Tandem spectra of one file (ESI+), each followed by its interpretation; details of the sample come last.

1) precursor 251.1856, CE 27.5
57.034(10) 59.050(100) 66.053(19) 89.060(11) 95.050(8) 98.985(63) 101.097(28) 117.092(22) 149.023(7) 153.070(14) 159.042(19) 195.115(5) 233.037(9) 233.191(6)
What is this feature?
Ion C12H27O5+, likely [M+H]+ of C12H26O5; structure open. Confidence 0.97. It comes off at 5.0 min.
Peak formulas, by exact mass: 117.092 C6H13O2+; 101.097 C6H13O+; 95.050 C6H7O+; 89.060 C4H9O2+; 59.050 C3H7O+; 57.034 C3H5O+
Ranked candidates for C12H26O5 [M+H]+: Tetrapropylene glycol, CC(O)COC(C)COC(C)COC(C)CO (31%); 1-[2-[2-(2-hydroxypropoxy)propoxy]propoxy]propan-2-ol, CC(O)COCC(C)OCC(C)OCC(C)O (6%); 3-[3-[3-(3-hydroxypropoxy)propoxy]propoxy]propan-1-ol, OCCCOCCCOCCCOCCCO (5%); CC(O)COC(C)COCC(C)OCC(C)O (3%); not listed (55%)

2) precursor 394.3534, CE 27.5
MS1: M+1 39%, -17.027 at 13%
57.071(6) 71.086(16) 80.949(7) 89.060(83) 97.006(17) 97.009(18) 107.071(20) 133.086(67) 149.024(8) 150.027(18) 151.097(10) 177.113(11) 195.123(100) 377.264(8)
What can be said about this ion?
Ion C21H48NO5+, likely [M+NH4]+ of C21H44O5; structure open. Confidence 0.94. It comes off at 5.0 min.
Peak formulas, by exact mass: 195.123 C8H19O5+; 151.097 C6H15O4+; 107.071 C4H11O3+; 71.086 C5H11+; 57.071 C4H9+
Ranked candidates for C21H44O5 [M+NH4]+: 2-[2-[2-(2-tridecoxyethoxy)ethoxy]ethoxy]ethanol, CCCCCCCCCCCCCOCCOCCOCCOCCO (13%); 2-[2-[2-(2-tridecan-7-yloxyethoxy)ethoxy]ethoxy]ethanol, CCCCCCC(CCCCCC)OCCOCCOCCOCCO (6%); CCCCCCCCCCCC(C)OCCOCCOCCOCCO (in silico) (4%); not listed (77%)

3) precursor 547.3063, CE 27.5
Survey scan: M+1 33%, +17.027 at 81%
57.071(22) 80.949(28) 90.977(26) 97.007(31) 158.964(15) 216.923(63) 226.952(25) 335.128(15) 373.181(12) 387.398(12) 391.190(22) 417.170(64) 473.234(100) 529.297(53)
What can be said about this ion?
No confident match or formula. It comes off at 5.0 min.

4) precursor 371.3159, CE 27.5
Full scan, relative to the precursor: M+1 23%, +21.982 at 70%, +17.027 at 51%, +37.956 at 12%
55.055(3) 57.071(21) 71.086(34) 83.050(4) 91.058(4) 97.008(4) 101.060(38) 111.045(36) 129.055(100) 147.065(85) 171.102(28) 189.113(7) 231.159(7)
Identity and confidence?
Formula C22H42O4, ion [M+H]+. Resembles Di(2-ethylhexyl) adipate (CCCCC(CC)COC(=O)CCCCC(=O)OCC(CC)CCCC) but not peak for peak; possibly an isomer. It comes off at 5.1 min.
Peak formulas, by exact mass: 147.065 C6H11O4+; 129.055 C6H9O3+; 111.045 C6H7O2+; 101.060 C5H9O2+; 71.086 C5H11+; 57.071 C4H9+; 55.055 C4H7+

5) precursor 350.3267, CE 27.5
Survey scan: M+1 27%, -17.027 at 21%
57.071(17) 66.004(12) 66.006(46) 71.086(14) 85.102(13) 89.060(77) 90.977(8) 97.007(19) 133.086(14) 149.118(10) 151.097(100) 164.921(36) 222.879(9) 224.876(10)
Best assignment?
Ion C19H44NO4+, likely [M+NH4]+ of C19H40O4; structure open. Confidence 0.91. It comes off at 5.1 min.
Peak formulas, by exact mass: 151.097 C6H15O4+; 149.118 C7H17O3+; 85.102 C6H13+; 71.086 C5H11+; 57.071 C4H9+
Ranked candidates for C19H40O4 [M+NH4]+: 2-[2-(2-tridecoxyethoxy)ethoxy]ethanol, CCCCCCCCCCCCCOCCOCCOCCO (49%); 2-[2-(2-tridecan-2-yloxyethoxy)ethoxy]ethanol, CCCCCCCCCCCC(C)OCCOCCOCCO (5%); not listed (46%)

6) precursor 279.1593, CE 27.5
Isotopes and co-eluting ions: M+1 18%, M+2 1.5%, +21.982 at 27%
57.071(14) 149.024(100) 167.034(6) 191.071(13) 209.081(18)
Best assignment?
Ion C16H23O4+, likely [M+H]+ of C16H22O4; structure open. Confidence 0.96. It comes off at 5.1 min.
Peak formulas, by exact mass: 209.081 C11H13O4+ (C5H10 lost); 191.071 C11H11O3+ (C5H12O lost); 167.034 C8H7O4+; 149.024 C8H5O3+; 57.071 C4H9+
Ranked candidates for C16H22O4 [M+H]+: 2-O-pentan-2-yl 1-O-propyl benzene-1,2-dicarboxylate, CCCOC(=O)c1ccccc1C(=O)OC(C)CCC (6%); Dibutyl phthalate, CCCCOC(=O)c1ccccc1C(=O)OCCCC (4%); Diisobutyl phthalate, CC(C)COC(=O)c1ccccc1C(=O)OCC(C)C (3%); not listed (87%)

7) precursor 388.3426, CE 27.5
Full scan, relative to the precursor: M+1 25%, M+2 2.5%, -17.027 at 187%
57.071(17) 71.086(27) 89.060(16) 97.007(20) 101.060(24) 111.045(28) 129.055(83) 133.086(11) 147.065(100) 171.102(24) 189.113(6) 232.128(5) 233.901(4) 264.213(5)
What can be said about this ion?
Di(2-ethylhexyl) adipate, CCCCC(CC)COC(=O)CCCCC(=O)OCC(CC)CCCC; C22H42O4, [M+NH4]+. No standard was run. Confidence 0.91. It comes off at 5.1 min.
Peak formulas, by exact mass: 189.113 C9H17O4+; 171.102 C9H15O3+; 147.065 C6H11O4+; 129.055 C6H9O3+; 111.045 C6H7O2+; 101.060 C5H9O2+; 71.086 C5H11+; 57.071 C4H9+ (piece *CCCC)
Ranked candidates for C22H42O4 [M+NH4]+: Di(2-ethylhexyl) adipate, CCCCC(CC)COC(=O)CCCCC(=O)OCC(CC)CCCC (91%); not listed (9%)

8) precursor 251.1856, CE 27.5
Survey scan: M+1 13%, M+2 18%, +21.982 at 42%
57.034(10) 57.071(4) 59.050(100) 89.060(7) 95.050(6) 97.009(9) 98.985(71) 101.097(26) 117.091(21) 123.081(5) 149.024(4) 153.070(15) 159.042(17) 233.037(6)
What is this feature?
Ion C12H27O5+, likely [M+H]+ of C12H26O5; structure open. Confidence 0.97. It comes off at 5.2 min.
Peak formulas, by exact mass: 123.081 C8H11O+; 117.091 C6H13O2+; 101.097 C6H13O+; 95.050 C6H7O+; 89.060 C4H9O2+; 59.050 C3H7O+; 57.071 C4H9+; 57.034 C3H5O+
Ranked candidates for C12H26O5 [M+H]+: Tetrapropylene glycol, CC(O)COC(C)COC(C)COC(C)CO (31%); 1-[2-[2-(2-hydroxypropoxy)propoxy]propoxy]propan-2-ol, CC(O)COCC(C)OCC(C)OCC(C)O (6%); 3-[3-[3-(3-hydroxypropoxy)propoxy]propoxy]propan-1-ol, OCCCOCCCOCCCOCCCO (5%); CC(O)COC(C)COCC(C)OCC(C)O (3%); not listed (55%)

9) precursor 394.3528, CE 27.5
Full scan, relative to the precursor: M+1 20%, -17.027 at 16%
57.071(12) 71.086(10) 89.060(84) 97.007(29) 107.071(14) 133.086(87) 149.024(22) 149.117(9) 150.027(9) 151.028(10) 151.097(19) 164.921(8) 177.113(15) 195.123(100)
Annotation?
Ion C21H48NO5+, likely [M+NH4]+ of C21H44O5; structure open. Confidence 0.94. It comes off at 5.2 min.
Peak formulas, by exact mass: 195.123 C8H19O5+; 151.097 C6H15O4+; 149.117 C7H17O3+; 107.071 C4H11O3+; 71.086 C5H11+; 57.071 C4H9+
Ranked candidates for C21H44O5 [M+NH4]+: 2-[2-[2-(2-tridecoxyethoxy)ethoxy]ethoxy]ethanol, CCCCCCCCCCCCCOCCOCCOCCOCCO (13%); 2-[2-[2-(2-tridecan-7-yloxyethoxy)ethoxy]ethoxy]ethanol, CCCCCCC(CCCCCC)OCCOCCOCCOCCO (6%); CCCCCCCCCCCC(C)OCCOCCOCCOCCO (in silico) (4%); not listed (77%)

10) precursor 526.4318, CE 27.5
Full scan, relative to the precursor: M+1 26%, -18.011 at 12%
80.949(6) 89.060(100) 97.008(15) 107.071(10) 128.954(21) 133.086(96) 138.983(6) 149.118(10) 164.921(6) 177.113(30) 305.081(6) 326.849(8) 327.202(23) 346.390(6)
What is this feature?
Ion C27H60NO8+, likely [M+NH4]+ of C27H56O8; structure open. Confidence 0.91. It comes off at 5.2 min.
Peak formulas, by exact mass: 327.202 C14H31O8+; 149.118 C7H17O3+; 107.071 C4H11O3+
Ranked candidates for C27H56O8 [M+NH4]+: CCCCCCCCCCCCCOCCOCCOCCOCCOCCOCCOCCO (27%); CC(C)CCCCCCCCCCOCCOCCOCCOCCOCCOCCOCCO (7%); CCCCCCCCCCCC(C)OCCOCCOCCOCCOCCOCCOCCO (in silico) (4%); not listed (62%)

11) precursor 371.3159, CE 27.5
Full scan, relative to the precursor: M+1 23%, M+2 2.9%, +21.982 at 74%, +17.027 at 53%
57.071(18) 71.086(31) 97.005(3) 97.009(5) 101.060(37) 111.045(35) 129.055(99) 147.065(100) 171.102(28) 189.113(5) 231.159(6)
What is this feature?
C22H42O4, [M+H]+: Di(2-ethylhexyl) adipate or an isomer (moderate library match). CCCCC(CC)COC(=O)CCCCC(=O)OCC(CC)CCCC. It comes off at 5.2 min.
Peak formulas, by exact mass: 147.065 C6H11O4+; 129.055 C6H9O3+; 111.045 C6H7O2+; 101.060 C5H9O2+; 71.086 C5H11+; 57.071 C4H9+

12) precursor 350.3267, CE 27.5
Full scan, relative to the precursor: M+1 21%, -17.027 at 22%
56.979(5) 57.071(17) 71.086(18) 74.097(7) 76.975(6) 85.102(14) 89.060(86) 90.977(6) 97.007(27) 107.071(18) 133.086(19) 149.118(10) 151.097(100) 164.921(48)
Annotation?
Ion C19H44NO4+, likely [M+NH4]+ of C19H40O4; structure open. Confidence 0.93. It comes off at 5.3 min.
Peak formulas, by exact mass: 151.097 C6H15O4+; 149.118 C7H17O3+; 107.071 C4H11O3+; 85.102 C6H13+; 71.086 C5H11+; 57.071 C4H9+
Ranked candidates for C19H40O4 [M+NH4]+: 2-[2-(2-tridecoxyethoxy)ethoxy]ethanol, CCCCCCCCCCCCCOCCOCCOCCO (49%); 2-[2-(2-tridecan-2-yloxyethoxy)ethoxy]ethanol, CCCCCCCCCCCC(C)OCCOCCOCCO (5%); not listed (46%)

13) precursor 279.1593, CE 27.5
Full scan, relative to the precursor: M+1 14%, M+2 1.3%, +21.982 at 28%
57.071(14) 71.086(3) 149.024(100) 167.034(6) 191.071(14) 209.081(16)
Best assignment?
Ion C16H23O4+, likely [M+H]+ of C16H22O4; structure open. Confidence 0.96. It comes off at 5.3 min.
Peak formulas, by exact mass: 209.081 C11H13O4+ (C5H10 lost); 191.071 C11H11O3+ (C5H12O lost); 167.034 C8H7O4+; 149.024 C8H5O3+; 57.071 C4H9+
Ranked candidates for C16H22O4 [M+H]+: 2-O-pentan-2-yl 1-O-propyl benzene-1,2-dicarboxylate, CCCOC(=O)c1ccccc1C(=O)OC(C)CCC (6%); Dibutyl phthalate, CCCCOC(=O)c1ccccc1C(=O)OCCCC (4%); Diisobutyl phthalate, CC(C)COC(=O)c1ccccc1C(=O)OCC(C)C (3%); not listed (87%)

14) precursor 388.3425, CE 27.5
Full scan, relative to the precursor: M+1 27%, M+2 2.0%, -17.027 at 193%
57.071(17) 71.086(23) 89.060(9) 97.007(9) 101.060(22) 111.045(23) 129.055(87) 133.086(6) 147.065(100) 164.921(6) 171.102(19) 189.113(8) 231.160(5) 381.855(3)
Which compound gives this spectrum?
Di(2-ethylhexyl) adipate, CCCCC(CC)COC(=O)CCCCC(=O)OCC(CC)CCCC; C22H42O4, [M+NH4]+. No standard was run. Confidence 0.92. It comes off at 5.3 min.
Peak formulas, by exact mass: 231.160 C12H23O4+; 189.113 C9H17O4+; 171.102 C9H15O3+; 147.065 C6H11O4+; 129.055 C6H9O3+; 111.045 C6H7O2+; 101.060 C5H9O2+; 71.086 C5H11+; 57.071 C4H9+ (piece *CCCC)
Ranked candidates for C22H42O4 [M+NH4]+: Di(2-ethylhexyl) adipate, CCCCC(CC)COC(=O)CCCCC(=O)OCC(CC)CCCC (92%); not listed (8%)

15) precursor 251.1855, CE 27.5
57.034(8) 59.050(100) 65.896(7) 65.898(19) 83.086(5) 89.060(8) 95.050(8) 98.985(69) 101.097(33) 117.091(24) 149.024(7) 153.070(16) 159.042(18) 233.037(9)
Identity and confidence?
Ion C12H27O5+, likely [M+H]+ of C12H26O5; structure open. Confidence 0.97. It comes off at 5.3 min.
Peak formulas, by exact mass: 117.091 C6H13O2+; 101.097 C6H13O+; 95.050 C6H7O+; 89.060 C4H9O2+; 83.086 C6H11+; 59.050 C3H7O+; 57.034 C3H5O+
Ranked candidates for C12H26O5 [M+H]+: Tetrapropylene glycol, CC(O)COC(C)COC(C)COC(C)CO (31%); 1-[2-[2-(2-hydroxypropoxy)propoxy]propoxy]propan-2-ol, CC(O)COCC(C)OCC(C)OCC(C)O (6%); 3-[3-[3-(3-hydroxypropoxy)propoxy]propoxy]propan-1-ol, OCCCOCCCOCCCOCCCO (5%); CC(O)COC(C)COCC(C)OCC(C)O (3%); not listed (55%)

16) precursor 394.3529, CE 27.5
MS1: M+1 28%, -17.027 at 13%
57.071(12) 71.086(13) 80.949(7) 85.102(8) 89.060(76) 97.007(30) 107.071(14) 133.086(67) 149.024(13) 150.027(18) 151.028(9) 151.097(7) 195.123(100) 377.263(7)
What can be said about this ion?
Ion C21H48NO5+, likely [M+NH4]+ of C21H44O5; structure open. Confidence 0.94. It comes off at 5.4 min.
Peak formulas, by exact mass: 195.123 C8H19O5+; 151.097 C6H15O4+; 107.071 C4H11O3+; 85.102 C6H13+; 71.086 C5H11+; 57.071 C4H9+
Ranked candidates for C21H44O5 [M+NH4]+: 2-[2-[2-(2-tridecoxyethoxy)ethoxy]ethoxy]ethanol, CCCCCCCCCCCCCOCCOCCOCCOCCO (13%); 2-[2-[2-(2-tridecan-7-yloxyethoxy)ethoxy]ethoxy]ethanol, CCCCCCC(CCCCCC)OCCOCCOCCOCCO (6%); CCCCCCCCCCCC(C)OCCOCCOCCOCCO (in silico) (4%); not listed (77%)

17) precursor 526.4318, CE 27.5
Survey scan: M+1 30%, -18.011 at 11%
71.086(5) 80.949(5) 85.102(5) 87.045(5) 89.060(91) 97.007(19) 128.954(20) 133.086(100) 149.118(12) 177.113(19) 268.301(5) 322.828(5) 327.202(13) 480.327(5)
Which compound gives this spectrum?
Ion C27H60NO8+, likely [M+NH4]+ of C27H56O8; structure open. Confidence 0.90. It comes off at 5.4 min.
Peak formulas, by exact mass: 327.202 C14H31O8+; 268.301 C18H38N+; 149.118 C7H17O3+; 87.045 C4H7O2+; 85.102 C6H13+; 71.086 C5H11+
Ranked candidates for C27H56O8 [M+NH4]+: CCCCCCCCCCCCCOCCOCCOCCOCCOCCOCCOCCO (27%); CC(C)CCCCCCCCCCOCCOCCOCCOCCOCCOCCOCCO (7%); CCCCCCCCCCCC(C)OCCOCCOCCOCCOCCOCCOCCO (in silico) (4%); not listed (62%)

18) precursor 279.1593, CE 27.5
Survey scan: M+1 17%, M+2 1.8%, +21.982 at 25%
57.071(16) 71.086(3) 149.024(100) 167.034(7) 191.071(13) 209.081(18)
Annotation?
Ion C16H23O4+, likely [M+H]+ of C16H22O4; structure open. Confidence 0.96. It comes off at 5.4 min.
Peak formulas, by exact mass: 209.081 C11H13O4+ (C5H10 lost); 191.071 C11H11O3+ (C5H12O lost); 167.034 C8H7O4+; 149.024 C8H5O3+; 57.071 C4H9+
Ranked candidates for C16H22O4 [M+H]+: 2-O-pentan-2-yl 1-O-propyl benzene-1,2-dicarboxylate, CCCOC(=O)c1ccccc1C(=O)OC(C)CCC (6%); Dibutyl phthalate, CCCCOC(=O)c1ccccc1C(=O)OCCCC (4%); Diisobutyl phthalate, CC(C)COC(=O)c1ccccc1C(=O)OCC(C)C (3%); not listed (87%)

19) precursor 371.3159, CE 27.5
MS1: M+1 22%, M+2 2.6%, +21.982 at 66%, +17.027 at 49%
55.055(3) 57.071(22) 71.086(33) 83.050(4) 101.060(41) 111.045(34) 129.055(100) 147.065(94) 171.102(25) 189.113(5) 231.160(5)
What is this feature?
Tentative: Di(2-ethylhexyl) adipate (C22H42O4, [M+H]+), CCCCC(CC)COC(=O)CCCCC(=O)OCC(CC)CCCC, or a close isomer. It comes off at 5.4 min.
Peak formulas, by exact mass: 147.065 C6H11O4+; 129.055 C6H9O3+; 111.045 C6H7O2+; 101.060 C5H9O2+; 71.086 C5H11+; 57.071 C4H9+; 55.055 C4H7+

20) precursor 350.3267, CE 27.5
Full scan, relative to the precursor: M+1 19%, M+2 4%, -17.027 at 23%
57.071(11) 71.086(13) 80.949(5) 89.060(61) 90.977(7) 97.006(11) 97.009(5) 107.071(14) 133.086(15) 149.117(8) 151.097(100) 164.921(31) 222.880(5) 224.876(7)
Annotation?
Ion C19H44NO4+, likely [M+NH4]+ of C19H40O4; structure open. Confidence 0.92. It comes off at 5.4 min.
Peak formulas, by exact mass: 151.097 C6H15O4+; 149.117 C7H17O3+; 107.071 C4H11O3+; 71.086 C5H11+; 57.071 C4H9+
Ranked candidates for C19H40O4 [M+NH4]+: 2-[2-(2-tridecoxyethoxy)ethoxy]ethanol, CCCCCCCCCCCCCOCCOCCOCCO (49%); 2-[2-(2-tridecan-2-yloxyethoxy)ethoxy]ethanol, CCCCCCCCCCCC(C)OCCOCCOCCO (5%); not listed (46%)

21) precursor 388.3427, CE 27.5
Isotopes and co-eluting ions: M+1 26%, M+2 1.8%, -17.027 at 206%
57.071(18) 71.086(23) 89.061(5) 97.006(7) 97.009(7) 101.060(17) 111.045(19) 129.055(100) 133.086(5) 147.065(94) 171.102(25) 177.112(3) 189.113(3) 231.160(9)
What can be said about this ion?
Di(2-ethylhexyl) adipate, CCCCC(CC)COC(=O)CCCCC(=O)OCC(CC)CCCC; C22H42O4, [M+NH4]+. No standard was run. Class: Fatty Acyls. Confidence 0.92. It comes off at 5.5 min.
Peak formulas, by exact mass: 231.160 C12H23O4+; 171.102 C9H15O3+; 147.065 C6H11O4+; 129.055 C6H9O3+; 111.045 C6H7O2+; 101.060 C5H9O2+; 71.086 C5H11+; 57.071 C4H9+ (piece *CCCC)
Ranked candidates for C22H42O4 [M+NH4]+: Di(2-ethylhexyl) adipate, CCCCC(CC)COC(=O)CCCCC(=O)OCC(CC)CCCC (92%); not listed (8%)

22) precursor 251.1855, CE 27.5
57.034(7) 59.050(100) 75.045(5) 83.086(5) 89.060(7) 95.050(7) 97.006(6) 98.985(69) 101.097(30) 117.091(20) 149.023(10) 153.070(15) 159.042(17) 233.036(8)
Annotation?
Ion C12H27O5+, likely [M+H]+ of C12H26O5; structure open. Confidence 0.98. It comes off at 5.5 min.
Peak formulas, by exact mass: 117.091 C6H13O2+; 101.097 C6H13O+; 95.050 C6H7O+; 89.060 C4H9O2+; 83.086 C6H11+; 75.045 C3H7O2+; 59.050 C3H7O+; 57.034 C3H5O+
Ranked candidates for C12H26O5 [M+H]+: Tetrapropylene glycol, CC(O)COC(C)COC(C)COC(C)CO (31%); 1-[2-[2-(2-hydroxypropoxy)propoxy]propoxy]propan-2-ol, CC(O)COCC(C)OCC(C)OCC(C)O (6%); 3-[3-[3-(3-hydroxypropoxy)propoxy]propoxy]propan-1-ol, OCCCOCCCOCCCOCCCO (5%); CC(O)COC(C)COCC(C)OCC(C)O (3%); not listed (55%)

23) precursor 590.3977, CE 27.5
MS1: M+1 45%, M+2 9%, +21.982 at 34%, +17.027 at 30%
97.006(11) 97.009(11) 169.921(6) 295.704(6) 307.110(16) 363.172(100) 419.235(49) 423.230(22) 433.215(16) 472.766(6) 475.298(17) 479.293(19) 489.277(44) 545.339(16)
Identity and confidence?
Unknown. It comes off at 5.5 min.

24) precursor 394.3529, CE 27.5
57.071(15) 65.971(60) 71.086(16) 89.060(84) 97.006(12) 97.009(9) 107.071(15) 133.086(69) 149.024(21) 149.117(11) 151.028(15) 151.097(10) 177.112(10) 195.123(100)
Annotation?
Ion C21H48NO5+, likely [M+NH4]+ of C21H44O5; structure open. Confidence 0.91. It comes off at 5.6 min.
Peak formulas, by exact mass: 195.123 C8H19O5+; 151.097 C6H15O4+; 149.117 C7H17O3+; 107.071 C4H11O3+; 71.086 C5H11+; 57.071 C4H9+
Ranked candidates for C21H44O5 [M+NH4]+: 2-[2-[2-(2-tridecoxyethoxy)ethoxy]ethoxy]ethanol, CCCCCCCCCCCCCOCCOCCOCCOCCO (13%); 2-[2-[2-(2-tridecan-7-yloxyethoxy)ethoxy]ethoxy]ethanol, CCCCCCC(CCCCCC)OCCOCCOCCOCCO (6%); CCCCCCCCCCCC(C)OCCOCCOCCOCCO (in silico) (4%); not listed (77%)

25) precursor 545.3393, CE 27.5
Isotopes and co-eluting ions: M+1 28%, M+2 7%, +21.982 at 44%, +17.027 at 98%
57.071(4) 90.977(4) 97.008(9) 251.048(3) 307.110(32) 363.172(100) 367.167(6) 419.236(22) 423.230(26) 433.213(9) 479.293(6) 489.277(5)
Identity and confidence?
Not annotated. It comes off at 5.6 min.

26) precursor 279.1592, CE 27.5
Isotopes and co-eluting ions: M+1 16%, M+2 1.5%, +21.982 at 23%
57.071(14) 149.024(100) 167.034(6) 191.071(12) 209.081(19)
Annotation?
Ion C16H23O4+, likely [M+H]+ of C16H22O4; structure open. Confidence 0.96. It comes off at 5.6 min.
Peak formulas, by exact mass: 209.081 C11H13O4+ (C5H10 lost); 191.071 C11H11O3+ (C5H12O lost); 167.034 C8H7O4+; 149.024 C8H5O3+; 57.071 C4H9+
Ranked candidates for C16H22O4 [M+H]+: 2-O-pentan-2-yl 1-O-propyl benzene-1,2-dicarboxylate, CCCOC(=O)c1ccccc1C(=O)OC(C)CCC (6%); Dibutyl phthalate, CCCCOC(=O)c1ccccc1C(=O)OCCCC (4%); Diisobutyl phthalate, CC(C)COC(=O)c1ccccc1C(=O)OCC(C)C (3%); not listed (87%)

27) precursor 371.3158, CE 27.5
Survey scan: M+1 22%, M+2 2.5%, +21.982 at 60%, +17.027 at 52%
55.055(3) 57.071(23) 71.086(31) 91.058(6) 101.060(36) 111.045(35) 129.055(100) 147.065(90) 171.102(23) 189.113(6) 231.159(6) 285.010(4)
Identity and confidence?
Tentative: Di(2-ethylhexyl) adipate (C22H42O4, [M+H]+), CCCCC(CC)COC(=O)CCCCC(=O)OCC(CC)CCCC, or a close isomer. It comes off at 5.6 min.
Peak formulas, by exact mass: 147.065 C6H11O4+; 129.055 C6H9O3+; 111.045 C6H7O2+; 101.060 C5H9O2+; 71.086 C5H11+; 57.071 C4H9+; 55.055 C4H7+

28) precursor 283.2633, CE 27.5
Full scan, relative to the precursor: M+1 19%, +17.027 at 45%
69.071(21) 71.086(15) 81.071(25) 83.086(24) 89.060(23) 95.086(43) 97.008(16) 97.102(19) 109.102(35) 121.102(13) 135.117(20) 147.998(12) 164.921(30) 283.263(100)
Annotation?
Ion C18H35O2+, likely [M+H]+ of C18H34O2; structure open. Confidence 0.92. It comes off at 5.6 min.
Peak formulas, by exact mass: 283.263 precursor; 135.117 C10H15+; 121.102 C9H13+; 109.102 C8H13+; 97.102 C7H13+; 95.086 C7H11+; 83.086 C6H11+; 81.071 C6H9+; 71.086 C5H11+; 69.071 C5H9+

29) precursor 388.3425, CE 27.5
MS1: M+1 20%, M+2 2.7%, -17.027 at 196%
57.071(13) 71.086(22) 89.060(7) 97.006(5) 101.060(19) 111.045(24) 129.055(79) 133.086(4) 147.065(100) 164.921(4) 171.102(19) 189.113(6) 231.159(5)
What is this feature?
Di(2-ethylhexyl) adipate, CCCCC(CC)COC(=O)CCCCC(=O)OCC(CC)CCCC; C22H42O4, [M+NH4]+. No standard was run. Confidence 0.92. It comes off at 5.6 min.
Peak formulas, by exact mass: 231.159 C12H23O4+; 189.113 C9H17O4+; 171.102 C9H15O3+; 147.065 C6H11O4+; 129.055 C6H9O3+; 111.045 C6H7O2+; 101.060 C5H9O2+; 71.086 C5H11+; 57.071 C4H9+ (piece *CCCC)
Ranked candidates for C22H42O4 [M+NH4]+: Di(2-ethylhexyl) adipate, CCCCC(CC)COC(=O)CCCCC(=O)OCC(CC)CCCC (92%); not listed (8%)

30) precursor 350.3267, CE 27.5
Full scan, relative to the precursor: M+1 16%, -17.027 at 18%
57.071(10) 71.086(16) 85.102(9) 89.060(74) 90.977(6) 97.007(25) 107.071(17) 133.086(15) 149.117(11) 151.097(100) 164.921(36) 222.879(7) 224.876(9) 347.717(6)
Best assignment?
Ion C19H44NO4+, likely [M+NH4]+ of C19H40O4; structure open. Confidence 0.93. It comes off at 5.7 min.
Peak formulas, by exact mass: 151.097 C6H15O4+; 149.117 C7H17O3+; 107.071 C4H11O3+; 85.102 C6H13+; 71.086 C5H11+; 57.071 C4H9+
Ranked candidates for C19H40O4 [M+NH4]+: 2-[2-(2-tridecoxyethoxy)ethoxy]ethanol, CCCCCCCCCCCCCOCCOCCOCCO (49%); 2-[2-(2-tridecan-2-yloxyethoxy)ethoxy]ethanol, CCCCCCCCCCCC(C)OCCOCCOCCO (5%); not listed (46%)

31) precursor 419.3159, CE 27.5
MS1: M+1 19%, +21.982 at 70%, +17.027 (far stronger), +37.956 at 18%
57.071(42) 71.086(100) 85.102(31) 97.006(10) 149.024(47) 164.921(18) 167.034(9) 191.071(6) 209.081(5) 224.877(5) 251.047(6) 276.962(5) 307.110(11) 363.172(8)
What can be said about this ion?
No annotation. It comes off at 5.7 min.

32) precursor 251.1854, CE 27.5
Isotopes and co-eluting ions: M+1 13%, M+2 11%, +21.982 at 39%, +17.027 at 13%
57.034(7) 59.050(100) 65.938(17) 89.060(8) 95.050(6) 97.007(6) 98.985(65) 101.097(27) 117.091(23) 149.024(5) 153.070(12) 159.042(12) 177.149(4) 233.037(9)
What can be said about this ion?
Ion C12H27O5+, likely [M+H]+ of C12H26O5; structure open. Class: Organooxygen compounds. Confidence 0.97. It comes off at 5.7 min.
Peak formulas, by exact mass: 177.149 C9H21O3+ (C3H6O2 lost); 117.091 C6H13O2+; 101.097 C6H13O+; 95.050 C6H7O+; 89.060 C4H9O2+; 59.050 C3H7O+; 57.034 C3H5O+
Ranked candidates for C12H26O5 [M+H]+: Tetrapropylene glycol, CC(O)COC(C)COC(C)COC(C)CO (31%); 1-[2-[2-(2-hydroxypropoxy)propoxy]propoxy]propan-2-ol, CC(O)COCC(C)OCC(C)OCC(C)O (6%); 3-[3-[3-(3-hydroxypropoxy)propoxy]propoxy]propan-1-ol, OCCCOCCCOCCCOCCCO (5%); CC(O)COC(C)COCC(C)OCC(C)O (3%); not listed (55%)

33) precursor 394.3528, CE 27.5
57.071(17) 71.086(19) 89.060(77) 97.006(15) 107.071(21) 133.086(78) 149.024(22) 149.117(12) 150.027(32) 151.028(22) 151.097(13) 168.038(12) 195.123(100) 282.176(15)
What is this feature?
Ion C21H48NO5+, likely [M+NH4]+ of C21H44O5; structure open. Confidence 0.91. It comes off at 5.7 min.
Peak formulas, by exact mass: 195.123 C8H19O5+; 151.097 C6H15O4+; 149.117 C7H17O3+; 107.071 C4H11O3+; 71.086 C5H11+; 57.071 C4H9+
Ranked candidates for C21H44O5 [M+NH4]+: 2-[2-[2-(2-tridecoxyethoxy)ethoxy]ethoxy]ethanol, CCCCCCCCCCCCCOCCOCCOCCOCCO (13%); 2-[2-[2-(2-tridecan-7-yloxyethoxy)ethoxy]ethoxy]ethanol, CCCCCCC(CCCCCC)OCCOCCOCCOCCO (6%); CCCCCCCCCCCC(C)OCCOCCOCCOCCO (in silico) (4%); not listed (77%)

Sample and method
Sample origin: Homo sapiens
Instrument: Thermo Q Exactive Orbitrap
Extract: ACN phase
Strain: TERT-hWA
Time: day 0
Material: Adipocyte spheroids
Treatment: adipogenic differentiation cocktail
Method: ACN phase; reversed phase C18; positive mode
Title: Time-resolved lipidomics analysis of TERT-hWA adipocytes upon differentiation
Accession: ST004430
